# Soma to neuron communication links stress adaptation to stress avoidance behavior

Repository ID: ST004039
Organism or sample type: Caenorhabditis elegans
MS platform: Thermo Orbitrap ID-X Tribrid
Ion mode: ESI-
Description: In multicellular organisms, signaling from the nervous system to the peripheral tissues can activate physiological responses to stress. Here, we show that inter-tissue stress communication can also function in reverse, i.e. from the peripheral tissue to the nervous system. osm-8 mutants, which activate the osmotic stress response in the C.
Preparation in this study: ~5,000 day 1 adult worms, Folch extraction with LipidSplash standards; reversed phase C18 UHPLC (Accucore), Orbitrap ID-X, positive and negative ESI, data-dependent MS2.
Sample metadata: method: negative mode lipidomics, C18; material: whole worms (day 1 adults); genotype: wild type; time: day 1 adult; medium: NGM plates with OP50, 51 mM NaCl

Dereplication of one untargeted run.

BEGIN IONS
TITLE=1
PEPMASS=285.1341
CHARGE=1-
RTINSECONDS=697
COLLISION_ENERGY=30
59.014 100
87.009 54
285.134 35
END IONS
Composition C14H21O6-; not identified further.

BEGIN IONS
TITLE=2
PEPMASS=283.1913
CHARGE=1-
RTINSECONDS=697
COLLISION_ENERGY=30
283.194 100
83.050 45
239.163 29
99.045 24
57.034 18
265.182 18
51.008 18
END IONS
Composition C16H27O4-; not identified further.

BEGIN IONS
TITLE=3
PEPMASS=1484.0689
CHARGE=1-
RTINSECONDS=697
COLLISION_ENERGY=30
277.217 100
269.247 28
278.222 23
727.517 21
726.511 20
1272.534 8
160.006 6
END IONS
Not annotated.

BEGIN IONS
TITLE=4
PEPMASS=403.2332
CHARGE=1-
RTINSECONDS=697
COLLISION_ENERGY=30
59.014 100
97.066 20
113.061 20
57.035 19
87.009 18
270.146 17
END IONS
Composition C20H35O8-; not identified further.

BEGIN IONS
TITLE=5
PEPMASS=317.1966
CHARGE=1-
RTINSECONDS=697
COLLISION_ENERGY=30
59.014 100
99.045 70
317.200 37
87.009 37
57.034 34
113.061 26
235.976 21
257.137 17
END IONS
Peaks explained: 99.045 C5H7O2-, 59.014 C2H3O2-. Composition C16H29O6-; not identified further.

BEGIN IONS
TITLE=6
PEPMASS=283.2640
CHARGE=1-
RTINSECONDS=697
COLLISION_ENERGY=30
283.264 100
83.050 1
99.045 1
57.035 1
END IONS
Fragments: 99.045 C5H7O2-, 83.050 C5H7O-, 57.035 C3H5O-. Composition C18H35O2-; not identified further. May be an in-source fragment.

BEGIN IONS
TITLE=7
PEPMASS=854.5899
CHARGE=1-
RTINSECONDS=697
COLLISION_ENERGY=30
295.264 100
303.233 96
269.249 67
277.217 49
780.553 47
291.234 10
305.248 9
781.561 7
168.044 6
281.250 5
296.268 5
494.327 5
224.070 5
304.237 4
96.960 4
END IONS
Lipid: PC 37:4 (C45H82NO8P, [M+CH3COO]-). Sum composition; the individual chains are not resolved.

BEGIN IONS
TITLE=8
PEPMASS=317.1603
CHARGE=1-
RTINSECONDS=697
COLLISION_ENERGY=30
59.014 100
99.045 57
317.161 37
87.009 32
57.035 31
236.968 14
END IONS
Composition C15H25O7-; not identified further.

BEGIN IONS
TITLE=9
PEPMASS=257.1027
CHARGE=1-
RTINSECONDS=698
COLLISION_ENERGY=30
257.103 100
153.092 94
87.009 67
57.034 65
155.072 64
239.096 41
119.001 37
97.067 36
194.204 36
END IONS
Assigned ions: 153.092 C9H13O2-, 87.009 C3H3O3-, 57.034 C3H5O-. Composition C12H17O6-; not identified further.

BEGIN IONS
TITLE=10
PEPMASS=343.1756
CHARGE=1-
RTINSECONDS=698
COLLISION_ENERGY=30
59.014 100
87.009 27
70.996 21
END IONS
Composition C17H27O7-; not identified further.

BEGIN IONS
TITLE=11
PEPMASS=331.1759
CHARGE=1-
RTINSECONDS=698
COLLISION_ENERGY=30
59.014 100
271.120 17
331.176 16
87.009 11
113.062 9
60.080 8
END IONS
Composition C16H27O7-; not identified further.

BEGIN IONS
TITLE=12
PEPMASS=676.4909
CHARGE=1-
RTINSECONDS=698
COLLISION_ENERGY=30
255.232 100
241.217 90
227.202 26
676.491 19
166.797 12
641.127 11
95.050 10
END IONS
Main product ions: 255.232 C16H31O2-, 241.217 C15H29O2-, 227.202 C14H27O2-, 95.050 C6H7O-. Composition C36H71NO8P-; not identified further. Class: Glycerophospholipids.

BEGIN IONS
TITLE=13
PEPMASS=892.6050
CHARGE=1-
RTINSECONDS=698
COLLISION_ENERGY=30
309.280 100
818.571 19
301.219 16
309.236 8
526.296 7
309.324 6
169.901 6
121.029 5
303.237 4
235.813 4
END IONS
phosphatidylcholine; PC 20:1_20:5; C48H84NO8P; [M+CH3COO]-. Double-bond positions are not determined.

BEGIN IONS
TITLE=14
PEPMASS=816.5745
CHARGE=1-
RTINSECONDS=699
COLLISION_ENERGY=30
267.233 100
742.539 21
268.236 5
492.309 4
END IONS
PC 17:1_17:1, C42H80NO8P, [M+CH3COO]-; phosphatidylcholine by its class-specific fragments.

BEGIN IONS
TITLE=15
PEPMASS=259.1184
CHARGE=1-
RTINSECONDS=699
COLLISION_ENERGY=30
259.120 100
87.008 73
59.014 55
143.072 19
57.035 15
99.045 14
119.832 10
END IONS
Composition C12H19O6-; not identified further.

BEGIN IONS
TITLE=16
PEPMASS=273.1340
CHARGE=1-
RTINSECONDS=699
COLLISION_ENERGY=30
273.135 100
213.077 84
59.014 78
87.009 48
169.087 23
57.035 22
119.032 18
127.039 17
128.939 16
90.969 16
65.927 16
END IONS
Composition C13H21O6-; not identified further.

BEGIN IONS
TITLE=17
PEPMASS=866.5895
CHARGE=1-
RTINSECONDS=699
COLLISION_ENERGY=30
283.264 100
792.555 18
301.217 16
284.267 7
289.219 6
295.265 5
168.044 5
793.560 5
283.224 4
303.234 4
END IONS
Fragments are those of a phosphatidylcholine. Mass fits PC 18:0_20:5, C46H82NO8P, as [M+CH3COO]-.

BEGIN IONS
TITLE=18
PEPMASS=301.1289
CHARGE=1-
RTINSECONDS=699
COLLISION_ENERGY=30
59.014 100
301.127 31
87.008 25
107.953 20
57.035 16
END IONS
Composition C14H21O7-; not identified further.

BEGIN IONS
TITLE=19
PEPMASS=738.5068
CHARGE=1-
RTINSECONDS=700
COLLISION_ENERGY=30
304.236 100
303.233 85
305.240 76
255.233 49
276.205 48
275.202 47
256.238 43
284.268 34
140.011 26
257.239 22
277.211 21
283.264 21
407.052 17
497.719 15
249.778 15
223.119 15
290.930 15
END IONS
Fragments are those of a phosphatidylethanolamine. Mass fits PE 36:4, C41H74NO8P, as [M-H]-.

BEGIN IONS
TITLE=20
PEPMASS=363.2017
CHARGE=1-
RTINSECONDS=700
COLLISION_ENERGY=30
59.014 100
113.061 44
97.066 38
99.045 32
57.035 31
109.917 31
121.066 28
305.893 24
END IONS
Composition C17H31O8-; not identified further.
